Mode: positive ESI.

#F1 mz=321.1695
321.170 Th, 999 = C18H25O5+ (precursor)
303.160 Th, 630 = C18H23O4+ (H2O lost)
303.127 Th, 121
289.146 Th, 173
285.149 Th, 245 = C18H21O3+ (2 H2O lost)
275.164 Th, 253 = C17H23O3+ (CH2O2 lost)
261.149 Th, 261 = C16H21O3+ (C2H4O2 lost)
257.153 Th, 334
243.138 Th, 220 = C16H19O2+ (C2H6O3 lost)
243.101 Th, 144
229.122 Th, 191 = C15H17O2+ (C3H8O3 lost)
215.142 Th, 141
215.107 Th, 176 = C14H15O2+
203.107 Th, 126 = C13H15O2+
201.127 Th, 215 = C14H17O+
189.127 Th, 129 = C13H17O+
187.112 Th, 160 = C13H15O+
177.091 Th, 129 = C11H13O2+
175.112 Th, 144 = C12H15O+
173.133 Th, 158 = C13H17+
173.096 Th, 264 = C12H13O+
171.117 Th, 134 = C13H15+
165.092 Th, 149 = C10H13O2+
161.097 Th, 151 = C11H13O+
159.117 Th, 151 = C12H15+
157.101 Th, 167 = C12H13+
151.076 Th, 170 = C9H11O2+
147.081 Th, 149 = C10H11O+
131.086 Th, 206 = C10H11+
123.081 Th, 151 = C8H11O+
121.101 Th, 131
109.065 Th, 169 = C7H9O+
107.086 Th, 170 = C8H11+
105.070 Th, 145 = C8H9+
93.070 Th, 124 = C7H9+
81.070 Th, 131 = C6H9+
Best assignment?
The ion is C18H25O5+. Confidence 0.99. Retention time: 481 s.

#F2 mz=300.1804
283.153 Th, 42
265.144 Th, 46 = C15H21O4+ (H2O + NH3 lost)
251.128 Th, 26
223.133 Th, 33
205.122 Th, 23
155.107 Th, 999 = C9H15O2+
149.060 Th, 29
137.096 Th, 25
113.096 Th, 229 = C7H13O+
97.065 Th, 118 = C6H9O+
95.086 Th, 60 = C7H11+
Annotation?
The ion is C15H26NO5+. Confidence 1.00. Retention time: 487 s.

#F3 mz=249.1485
249.148 Th, 999 = C15H21O3+ (precursor)
231.138 Th, 501 = C15H19O2+ (H2O lost)
231.102 Th, 99
217.123 Th, 190 = C14H17O2+ (CH4O lost)
213.127 Th, 366 = C15H17O+ (2 H2O lost)
207.139 Th, 120 = C13H19O2+ (C2H2O lost)
203.144 Th, 151 = C14H19O+ (CH2O2 lost)
203.107 Th, 103 = C13H15O2+ (C2H6O lost)
193.086 Th, 348 = C11H13O3+ (C4H8 lost)
189.127 Th, 229 = C13H17O+ (C2H4O2 lost)
189.091 Th, 178
175.112 Th, 126 = C12H15O+ (C3H6O2 lost)
175.074 Th, 201
173.096 Th, 101 = C12H13O+ (C3H8O2 lost)
171.117 Th, 167 = C13H15+ (C2H6O3 lost)
171.080 Th, 83 = C12H11O+ (C3H10O2 lost)
165.091 Th, 92 = C10H13O2+ (C5H8O lost)
163.075 Th, 88 = C10H11O2+ (C5H10O lost)
161.096 Th, 126 = C11H13O+ (C4H8O2 lost)
159.117 Th, 91 = C12H15+ (C3H6O3 lost)
157.101 Th, 114 = C12H13+ (C3H8O3 lost)
151.075 Th, 132 = C9H11O2+ (C6H10O lost)
149.096 Th, 146 = C10H13O+
149.060 Th, 89 = C9H9O2+
147.081 Th, 160 = C10H11O+
145.101 Th, 154
135.081 Th, 101 = C9H11O+
133.101 Th, 90
133.065 Th, 159 = C9H9O+
123.080 Th, 93 = C8H11O+
119.086 Th, 171 = C9H11+
109.065 Th, 106 = C7H9O+
107.086 Th, 112 = C8H11+
105.070 Th, 124 = C8H9+
95.050 Th, 178 = C6H7O+
91.055 Th, 86 = C7H7+
What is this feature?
Likely formula C15H20O3 ([M+H]+, ion C15H21O3+). Confidence 0.87. Retention time: 488 s.

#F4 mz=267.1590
267.159 Th, 453 = C15H23O4+ (precursor)
249.149 Th, 527 = C15H21O3+ (H2O lost)
235.133 Th, 229 = C14H19O3+ (CH4O lost)
231.138 Th, 156 = C15H19O2+ (2 H2O lost)
217.121 Th, 160
213.127 Th, 146 = C15H17O+ (3 H2O lost)
209.117 Th, 999 = C12H17O3+ (C3H6O lost)
207.138 Th, 491 = C13H19O2+ (C2H4O2 lost)
207.101 Th, 212 = C12H15O3+ (C3H8O lost)
193.086 Th, 170 = C11H13O3+ (C4H10O lost)
191.107 Th, 568 = C12H15O2+ (C3H8O2 lost)
189.127 Th, 456 = C13H17O+ (C2H6O3 lost)
189.091 Th, 166 = C12H13O2+ (C3H10O2 lost)
181.123 Th, 193 = C11H17O2+ (C4H6O2 lost)
175.075 Th, 137
173.096 Th, 445 = C12H13O+ (C3H10O3 lost)
171.117 Th, 142 = C13H15+ (C2H8O4 lost)
165.091 Th, 180 = C10H13O2+
163.112 Th, 211 = C11H15O+
161.132 Th, 187 = C12H17+
151.076 Th, 174 = C9H11O2+
149.096 Th, 139 = C10H13O+
147.117 Th, 201 = C11H15+
147.080 Th, 210 = C10H11O+
145.101 Th, 233
133.101 Th, 197
121.102 Th, 269
119.086 Th, 167 = C9H11+
111.044 Th, 934 = C6H7O2+
109.102 Th, 490 = C8H13+
109.065 Th, 208 = C7H9O+
105.070 Th, 178 = C8H9+
99.081 Th, 140 = C6H11O+
99.045 Th, 158 = C5H7O2+
95.086 Th, 176 = C7H11+
93.070 Th, 340 = C7H9+
What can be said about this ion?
The ion is C15H23O4+. Confidence 1.00. Retention time: 492 s.

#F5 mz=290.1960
226.144 Th, 171 = C12H20NO3+ (C2H8O2 lost)
223.133 Th, 169 = C13H19O3+ (CH9NO2 lost)
209.118 Th, 72 = C12H17O3+ (C2H11NO2 lost)
208.133 Th, 83 = C12H18NO2+ (C2H10O3 lost)
191.107 Th, 993 = C12H15O2+ (C2H13NO3 lost)
190.123 Th, 97 = C12H16NO+
181.086 Th, 96
173.096 Th, 702 = C12H13O+
163.112 Th, 257 = C11H15O+
161.096 Th, 186 = C11H13O+
155.086 Th, 211 = C12H11+
155.070 Th, 235 = C8H11O3+
149.096 Th, 340 = C10H13O+
147.080 Th, 72 = C10H11O+
145.101 Th, 719
135.081 Th, 140 = C9H11O+
133.102 Th, 71
133.065 Th, 92 = C9H9O+
131.086 Th, 884 = C10H11+
129.070 Th, 999 = C10H9+
121.102 Th, 124
121.065 Th, 70 = C8H9O+
119.086 Th, 80 = C9H11+
117.070 Th, 168 = C9H9+
117.055 Th, 118 = C5H9O3+
113.060 Th, 74 = C6H9O2+
109.065 Th, 124 = C7H9O+
109.029 Th, 95 = C6H5O2+
107.086 Th, 78 = C8H11+
107.050 Th, 124 = C7H7O+
105.070 Th, 202 = C8H9+
99.045 Th, 404 = C5H7O2+
95.050 Th, 209 = C6H7O+
93.071 Th, 160 = C7H9+
91.055 Th, 314 = C7H7+
79.055 Th, 105 = C6H7+
Identity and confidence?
Ion formula probably C14H28NO5+. This ion alone may not settle the call. Confidence 0.61. Retention time: 498 s.

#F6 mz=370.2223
353.197 Th, 94 = C19H29O6+ (NH3 lost)
353.159 Th, 151
335.186 Th, 169 = C19H27O5+ (H2O + NH3 lost)
335.155 Th, 168
321.169 Th, 128
321.133 Th, 68
317.174 Th, 102
307.154 Th, 84 = C17H23O5+ (C2H9NO lost)
303.159 Th, 143 = C18H23O4+ (CH9NO2 lost)
293.140 Th, 61 = C16H21O5+ (C3H11NO lost)
289.144 Th, 77 = C17H21O4+ (C2H11NO2 lost)
275.128 Th, 84 = C16H19O4+ (C3H13NO2 lost)
271.169 Th, 55 = C18H23O2+ (CH9NO4 lost)
219.139 Th, 55 = C14H19O2+
187.112 Th, 58 = C13H15O+
179.107 Th, 53 = C11H15O2+
177.091 Th, 52 = C11H13O2+
165.091 Th, 112 = C10H13O2+
159.118 Th, 56 = C12H15+
157.086 Th, 999 = C8H13O3+
145.101 Th, 71
139.075 Th, 809 = C8H11O2+
137.060 Th, 54 = C8H9O2+
133.101 Th, 61
131.086 Th, 58 = C10H11+
121.102 Th, 62
121.065 Th, 77 = C8H9O+
119.086 Th, 91 = C9H11+
111.081 Th, 255 = C7H11O+
109.065 Th, 93 = C7H9O+
101.060 Th, 65 = C5H9O2+
97.066 Th, 94 = C6H9O+
95.086 Th, 112 = C7H11+
95.050 Th, 104 = C6H7O+
93.070 Th, 96 = C7H9+
91.055 Th, 67 = C7H7+
What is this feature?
Likely formula C19H28O6 ([M+NH4]+, ion C19H32NO6+). Confidence 0.98. Retention time: 519 s.

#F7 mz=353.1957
336.189 Th, 45
336.152 Th, 28
335.187 Th, 37
321.170 Th, 30
318.179 Th, 27
317.174 Th, 32
307.157 Th, 28
303.160 Th, 53 = C18H23O4+ (CH6O2 lost)
261.149 Th, 30
257.156 Th, 31
243.139 Th, 51 = C16H19O2+
233.118 Th, 30
217.123 Th, 32
175.076 Th, 34
173.097 Th, 29
171.102 Th, 38
165.091 Th, 135 = C10H13O2+
163.076 Th, 30
159.117 Th, 36
157.086 Th, 999 = C8H13O3+
147.081 Th, 44 = C10H11O+
145.102 Th, 41
139.075 Th, 980 = C8H11O2+
135.081 Th, 33
131.086 Th, 29
121.065 Th, 87 = C8H9O+
119.086 Th, 47 = C9H11+
111.081 Th, 322 = C7H11O+
109.065 Th, 96 = C7H9O+
107.086 Th, 30
97.065 Th, 119 = C6H9O+
95.086 Th, 138 = C7H11+
95.049 Th, 133 = C6H7O+
93.070 Th, 183 = C7H9+
83.086 Th, 86 = C6H11+
81.071 Th, 37
What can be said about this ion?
Likely formula C19H28O6 ([M+H]+, ion C19H29O6+). Confidence 0.93. Retention time: 519 s.

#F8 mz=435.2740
357.171 Th, 22
343.226 Th, 165
312.007 Th, 34
311.200 Th, 29
255.139 Th, 25
251.164 Th, 101
223.133 Th, 50 = C13H19O3+
211.132 Th, 81
205.122 Th, 36
195.117 Th, 25
193.123 Th, 38
179.107 Th, 20
173.133 Th, 22
173.096 Th, 24
171.117 Th, 22
167.071 Th, 45 = C9H11O3+
163.112 Th, 169 = C11H15O+
161.095 Th, 37
159.117 Th, 55 = C12H15+
159.080 Th, 24
157.101 Th, 23
149.096 Th, 24
147.081 Th, 23
135.081 Th, 37
133.101 Th, 35
131.086 Th, 30
125.060 Th, 27
123.081 Th, 27
121.101 Th, 20
119.086 Th, 26
111.081 Th, 25
109.065 Th, 41 = C7H9O+
107.086 Th, 34
95.050 Th, 21
77.999 Th, 21
75.045 Th, 999 = C3H7O2+
Best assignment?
The ion is C25H39O6+. Confidence 0.94. Retention time: 520 s.

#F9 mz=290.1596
223.133 Th, 22
213.112 Th, 219 = C11H17O4+ (C2H7NO2 lost)
195.102 Th, 90 = C11H15O3+ (C2H9NO3 lost)
191.107 Th, 22
181.086 Th, 27
171.101 Th, 76 = C9H15O3+
163.076 Th, 164 = C10H11O2+
155.070 Th, 999 = C8H11O3+
153.091 Th, 124 = C9H13O2+
139.076 Th, 30
135.080 Th, 57 = C9H11O+
127.076 Th, 117 = C7H11O2+
125.096 Th, 57 = C8H13O+
121.065 Th, 21
111.081 Th, 105 = C7H11O+
109.065 Th, 265 = C7H9O+
107.086 Th, 52 = C8H11+
93.070 Th, 81 = C7H9+
91.055 Th, 21
What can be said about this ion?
Likely formula C13H20O6 ([M+NH4]+, ion C13H24NO6+). Confidence 0.97. Retention time: 521 s.

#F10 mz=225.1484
225.149 Th, 629 = C13H21O3+ (precursor)
208.142 Th, 70
207.138 Th, 330 = C13H19O2+ (H2O lost)
193.086 Th, 203
189.127 Th, 199 = C13H17O+ (2 H2O lost)
167.107 Th, 80 = C10H15O2+ (C3H6O lost)
165.128 Th, 172 = C11H17O+ (C2H4O2 lost)
165.091 Th, 300 = C10H13O2+ (C3H8O lost)
161.133 Th, 68 = C12H17+ (CH2O2 + H2O lost)
151.112 Th, 77
151.075 Th, 170 = C9H11O2+ (C4H10O lost)
149.096 Th, 323 = C10H13O+ (C3H8O2 lost)
147.117 Th, 244 = C11H15+ (C2H6O3 lost)
147.080 Th, 102 = C10H11O+ (C3H10O2 lost)
139.112 Th, 66 = C9H15O+ (C4H6O2 lost)
137.096 Th, 101 = C9H13O+ (C4H8O2 lost)
137.060 Th, 65 = C8H9O2+ (C5H12O lost)
133.102 Th, 88
133.065 Th, 205
131.086 Th, 97 = C10H11+ (C3H10O3 lost)
123.117 Th, 90
123.081 Th, 133 = C8H11O+
121.102 Th, 289
119.086 Th, 112 = C9H11+
113.060 Th, 68 = C6H9O2+
109.102 Th, 999 = C8H13+
109.065 Th, 95 = C7H9O+
107.086 Th, 185 = C8H11+
105.070 Th, 203 = C8H9+
100.112 Th, 90
99.045 Th, 139 = C5H7O2+
95.086 Th, 130 = C7H11+
93.071 Th, 85 = C7H9+
91.055 Th, 64 = C7H7+
85.029 Th, 82
81.071 Th, 84 = C6H9+
Which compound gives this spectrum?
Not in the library, but it fragments like 7-methylidene-10-oxo-4-propan-2-ylundec-5-enoic acid (C=C(C=CC(CCC(=O)O)C(C)C)CCC(C)=O) offset by -28.0313 = -C2H4. Ion C13H21O3+, neutral C13H20O3. The link is tentative. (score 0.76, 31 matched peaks). Retention time: 521 s.

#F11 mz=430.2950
430.295 Th, 999 = C26H40NO4+ (precursor)
412.289 Th, 46
395.168 Th, 56
394.387 Th, 53
381.154 Th, 46
363.183 Th, 49
363.141 Th, 52
312.028 Th, 56
311.998 Th, 49
277.272 Th, 130
276.268 Th, 80
209.210 Th, 58
159.117 Th, 64 = C12H15+
135.117 Th, 70 = C10H15+
135.081 Th, 48 = C9H11O+
133.101 Th, 59
131.086 Th, 54 = C10H11+
126.092 Th, 61 = C7H12NO+
124.076 Th, 66 = C7H10NO+
121.102 Th, 92
121.065 Th, 97 = C8H9O+
119.086 Th, 86 = C9H11+
112.076 Th, 630 = C6H10NO+
109.102 Th, 114 = C8H13+
109.065 Th, 135 = C7H9O+
107.086 Th, 101 = C8H11+
105.070 Th, 63 = C8H9+
96.081 Th, 661 = C6H10N+
95.086 Th, 133 = C7H11+
95.050 Th, 153 = C6H7O+
94.065 Th, 59 = C6H8N+
93.071 Th, 109 = C7H9+
91.055 Th, 55 = C7H7+
81.071 Th, 117 = C6H9+
81.034 Th, 87 = C5H5O+
79.055 Th, 70 = C6H7+
Identity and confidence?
The ion is C26H40NO4+. Confidence 1.00. Retention time: 528 s.

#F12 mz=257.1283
257.129 Th, 999 = C15H17N2O2+ (precursor)
242.105 Th, 356 = C14H14N2O2+•
241.097 Th, 68 = C14H13N2O2+ (CH4 lost)
240.103 Th, 59 = C15H14NO2+ (NH3 lost)
239.120 Th, 34
229.134 Th, 572 = C14H17N2O+ (CO lost)
229.099 Th, 254 = C13H13N2O2+ (C2H4 lost)
228.089 Th, 270
225.111 Th, 24
214.127 Th, 22
214.109 Th, 32
213.066 Th, 43 = C12H9N2O2+ (C3H8 lost)
212.108 Th, 159 = C14H14NO+ (CH3NO lost)
201.139 Th, 75 = C13H17N2+ (C2O2 lost)
200.094 Th, 76
197.133 Th, 27
197.117 Th, 22
197.083 Th, 56
193.123 Th, 30
187.087 Th, 34 = C11H11N2O+ (C4H6O lost)
184.113 Th, 59 = C13H14N+ (C2H3NO2 lost)
179.108 Th, 29 = C11H15O2+ (C4H2N2 lost)
169.102 Th, 24 = C13H13+ (C2H4N2O2 lost)
165.091 Th, 34 = C10H13O2+ (C5H4N2 lost)
161.097 Th, 79 = C11H13O+ (C4H4N2O lost)
147.117 Th, 30 = C11H15+
145.102 Th, 22
137.096 Th, 27 = C9H13O+
133.102 Th, 46
119.086 Th, 42 = C9H11+
109.102 Th, 22
95.086 Th, 24 = C7H11+
95.050 Th, 34 = C6H7O+
91.055 Th, 29 = C7H7+
78.001 Th, 28
77.997 Th, 25 = C4NO+
Annotation?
The ion is C15H17N2O2+. Confidence 1.00. Retention time: 538 s.

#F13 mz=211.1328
211.132 Th, 953 = C12H19O3+ (precursor)
193.122 Th, 166 = C12H17O2+ (H2O lost)
179.107 Th, 473 = C11H15O2+ (CH4O lost)
179.071 Th, 110
175.112 Th, 63 = C12H15O+ (2 H2O lost)
170.081 Th, 68
165.127 Th, 76
161.096 Th, 841 = C11H13O+ (CH6O2 lost)
153.091 Th, 88 = C9H13O2+ (C3H6O lost)
151.112 Th, 382 = C10H15O+ (C2H4O2 lost)
151.076 Th, 148 = C9H11O2+ (C3H8O lost)
143.085 Th, 195 = C11H11+ (CH8O3 lost)
137.096 Th, 120 = C9H13O+ (C3H6O2 lost)
137.060 Th, 99 = C8H9O2+ (C4H10O lost)
135.080 Th, 61 = C9H11O+ (C3H8O2 lost)
133.101 Th, 999
123.117 Th, 72 = C9H15+ (C3H4O3 lost)
123.081 Th, 95 = C8H11O+ (C4H8O2 lost)
121.101 Th, 94
121.065 Th, 61 = C8H9O+ (C4H10O2 lost)
119.086 Th, 651 = C9H11+ (C3H8O3 lost)
117.070 Th, 724 = C9H9+ (C3H10O3 lost)
111.081 Th, 145 = C7H11O+
109.101 Th, 75 = C8H13+
109.065 Th, 210 = C7H9O+
107.086 Th, 105 = C8H11+
105.070 Th, 276 = C8H9+
99.044 Th, 76 = C5H7O2+
97.065 Th, 156 = C6H9O+
95.086 Th, 79 = C7H11+
95.050 Th, 136 = C6H7O+
93.071 Th, 134 = C7H9+
91.055 Th, 690 = C7H7+
85.066 Th, 114 = C5H9O+
81.070 Th, 94 = C6H9+
79.055 Th, 206 = C6H7+
Annotation?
The ion is C12H19O3+. Confidence 1.00. Retention time: 545 s.

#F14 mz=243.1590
225.148 Th, 102
211.133 Th, 265 = C12H19O3+ (CH4O lost)
207.138 Th, 33
193.122 Th, 64 = C12H17O2+ (CH6O2 lost)
179.107 Th, 128 = C11H15O2+ (C2H8O2 lost)
169.122 Th, 999 = C10H17O2+ (C3H6O2 lost)
165.128 Th, 28
161.096 Th, 273 = C11H13O+ (C2H10O3 lost)
151.112 Th, 97 = C10H15O+ (C3H8O3 lost)
147.117 Th, 44 = C11H15+ (C2H8O4 lost)
143.086 Th, 34
135.081 Th, 45
133.101 Th, 228
127.112 Th, 46 = C8H15O+
127.076 Th, 36
125.096 Th, 33
123.117 Th, 107 = C9H15+
123.081 Th, 48 = C8H11O+
121.101 Th, 42
119.086 Th, 141 = C9H11+
117.070 Th, 137 = C9H9+
113.060 Th, 37
111.081 Th, 31
109.102 Th, 245 = C8H13+
109.065 Th, 32
107.086 Th, 89 = C8H11+
105.071 Th, 66 = C8H9+
99.045 Th, 181 = C5H7O2+
97.065 Th, 35
95.086 Th, 35
95.050 Th, 34
93.070 Th, 43 = C7H9+
91.055 Th, 117 = C7H7+
85.065 Th, 36
81.070 Th, 57 = C6H9+
79.055 Th, 37
Identity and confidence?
The ion is C13H23O4+. Confidence 1.00. Retention time: 550 s.

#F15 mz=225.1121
225.111 Th, 51 = C12H17O4+ (precursor)
207.138 Th, 87
193.122 Th, 52
193.086 Th, 954 = C11H13O3+ (CH4O lost)
167.107 Th, 38
165.127 Th, 41
165.091 Th, 999 = C10H13O2+ (C2H4O2 lost)
161.096 Th, 43 = C11H13O+ (CH2O2 + H2O lost)
161.060 Th, 98 = C10H9O2+ (C2H8O2 lost)
154.159 Th, 35
151.112 Th, 26
151.076 Th, 512 = C9H11O2+ (C3H6O2 lost)
149.096 Th, 47 = C10H13O+ (C2H4O3 lost)
147.117 Th, 38
147.081 Th, 28
143.118 Th, 30
137.096 Th, 40
135.080 Th, 61 = C9H11O+ (C3H6O3 lost)
135.044 Th, 55 = C8H7O2+ (C4H10O2 lost)
133.101 Th, 49
133.065 Th, 994 = C9H9O+ (C3H8O3 lost)
123.081 Th, 45 = C8H11O+
121.101 Th, 74
121.065 Th, 30
119.086 Th, 52 = C9H11+
117.070 Th, 28
109.102 Th, 40 = C8H13+
109.065 Th, 42 = C7H9O+
107.086 Th, 44 = C8H11+
107.049 Th, 46 = C7H7O+
105.070 Th, 234 = C8H9+
100.113 Th, 115
99.045 Th, 38
91.055 Th, 49 = C7H7+
85.029 Th, 42 = C4H5O2+
79.055 Th, 76 = C6H7+
Identity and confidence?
The ion is C12H17O4+. Confidence 1.00. Retention time: 556 s.

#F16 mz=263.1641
263.164 Th, 999 = C16H23O3+ (precursor)
245.153 Th, 166 = C16H21O2+ (H2O lost)
245.117 Th, 39
227.143 Th, 55 = C16H19O+ (2 H2O lost)
221.153 Th, 45
217.159 Th, 37 = C15H21O+ (CH2O2 lost)
207.101 Th, 74
203.143 Th, 98
203.107 Th, 83 = C13H15O2+ (C3H8O lost)
199.149 Th, 35 = C15H19+ (CH2O2 + H2O lost)
189.091 Th, 81 = C12H13O2+ (C4H10O lost)
185.132 Th, 67 = C14H17+ (C2H6O3 lost)
179.107 Th, 40
175.148 Th, 35 = C13H19+ (C3H4O3 lost)
171.117 Th, 34 = C13H15+ (C3H8O3 lost)
163.075 Th, 37
161.096 Th, 125 = C11H13O+
159.117 Th, 74 = C12H15+
157.101 Th, 56 = C12H13+
149.096 Th, 44
147.117 Th, 34 = C11H15+
147.080 Th, 100 = C10H11O+
145.101 Th, 62
143.086 Th, 50 = C11H11+
137.096 Th, 58 = C9H13O+
135.080 Th, 50 = C9H11O+
133.101 Th, 96
131.086 Th, 36 = C10H11+
121.101 Th, 32
119.086 Th, 109 = C9H11+
109.065 Th, 49 = C7H9O+
107.086 Th, 63 = C8H11+
105.070 Th, 56 = C8H9+
99.045 Th, 36
93.070 Th, 38 = C7H9+
81.070 Th, 66 = C6H9+
Annotation?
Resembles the [M+H]+ spectrum of parthenolide (C=C1C(=O)OC2C1CCC(C)=CCCC1(C)OC21, m/z 249.1485); the precursor differs by +CH2. Formula C16H22O3, [M+H]+. The scaffold is a hypothesis. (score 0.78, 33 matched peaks). Retention time: 562 s.

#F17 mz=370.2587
335.186 Th, 334
321.170 Th, 257
299.200 Th, 410 = C20H27O2+ (H9NO3 lost)
229.122 Th, 264
219.138 Th, 247
205.123 Th, 284
201.127 Th, 410
187.112 Th, 300 = C13H15O+
185.096 Th, 245 = C13H13O+
183.117 Th, 592 = C14H15+
173.133 Th, 377 = C13H17+
171.117 Th, 310 = C13H15+
169.101 Th, 401 = C13H13+
161.096 Th, 779 = C11H13O+
159.117 Th, 327 = C12H15+
157.101 Th, 501 = C12H13+
155.086 Th, 245 = C12H11+
149.096 Th, 253 = C10H13O+
145.101 Th, 481
143.085 Th, 503 = C11H11+
141.070 Th, 346 = C11H9+
135.080 Th, 251
133.101 Th, 999
131.086 Th, 779 = C10H11+
129.070 Th, 303 = C10H9+
121.101 Th, 404
119.086 Th, 470 = C9H11+
117.070 Th, 915 = C9H9+
107.086 Th, 447 = C8H11+
105.070 Th, 488 = C8H9+
97.066 Th, 333 = C6H9O+
95.086 Th, 382 = C7H11+
93.070 Th, 423 = C7H9+
91.055 Th, 733 = C7H7+
81.071 Th, 500 = C6H9+
79.055 Th, 406 = C6H7+
Which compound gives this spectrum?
The ion is C20H36NO5+. Confidence 1.00. Retention time: 566 s.

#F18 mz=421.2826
403.270 Th, 20
386.243 Th, 30
378.241 Th, 38
360.229 Th, 49
312.003 Th, 25
311.973 Th, 27
280.263 Th, 152
262.253 Th, 999 = C18H32N+
260.236 Th, 22
245.226 Th, 61 = C18H29+
147.117 Th, 21
142.026 Th, 110 = C2H9NO4P+
133.101 Th, 38
121.101 Th, 36
119.086 Th, 79 = C9H11+
109.101 Th, 29
108.081 Th, 23
107.086 Th, 28
105.070 Th, 43 = C8H9+
96.081 Th, 36
95.086 Th, 51 = C7H11+
94.066 Th, 332 = C6H8N+
93.071 Th, 59 = C7H9+
91.055 Th, 58 = C7H7+
89.108 Th, 23
83.086 Th, 27
82.066 Th, 22
81.070 Th, 39
80.050 Th, 62 = C5H6N+
79.055 Th, 32
77.998 Th, 22
What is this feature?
Likely formula C20H41N2O5P ([M+H]+, ion C20H42N2O5P+). Confidence 0.97. Retention time: 567 s.
Structure candidates for C20H41N2O5P [M+H]+, most likely first: CCCCCCCCCC=CCCC=CC(O)C(N)COP(=O)(O)OCCN (in silico) 0.16; none of these 0.84

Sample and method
Source given for the study: environmental samples
Mass spectrometer: Q Exactive
Preparation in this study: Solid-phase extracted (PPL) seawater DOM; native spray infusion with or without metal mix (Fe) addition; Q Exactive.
Study design: Surface seawater dissolved organic matter extracts from the California Current Ecosystem were analysed by native electrospray mass spectrometry. Extracts were measured with and without addition of a metal mix to study metal-binding functional metabolomics.
Method: native electrospray, Q Exactive
Material: surface seawater DOM (PPL extract)
Setting: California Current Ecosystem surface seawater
Treatment: no metal added
Project: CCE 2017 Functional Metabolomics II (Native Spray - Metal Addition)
Keywords: DOM, Native ESI, Functional Metabolomics
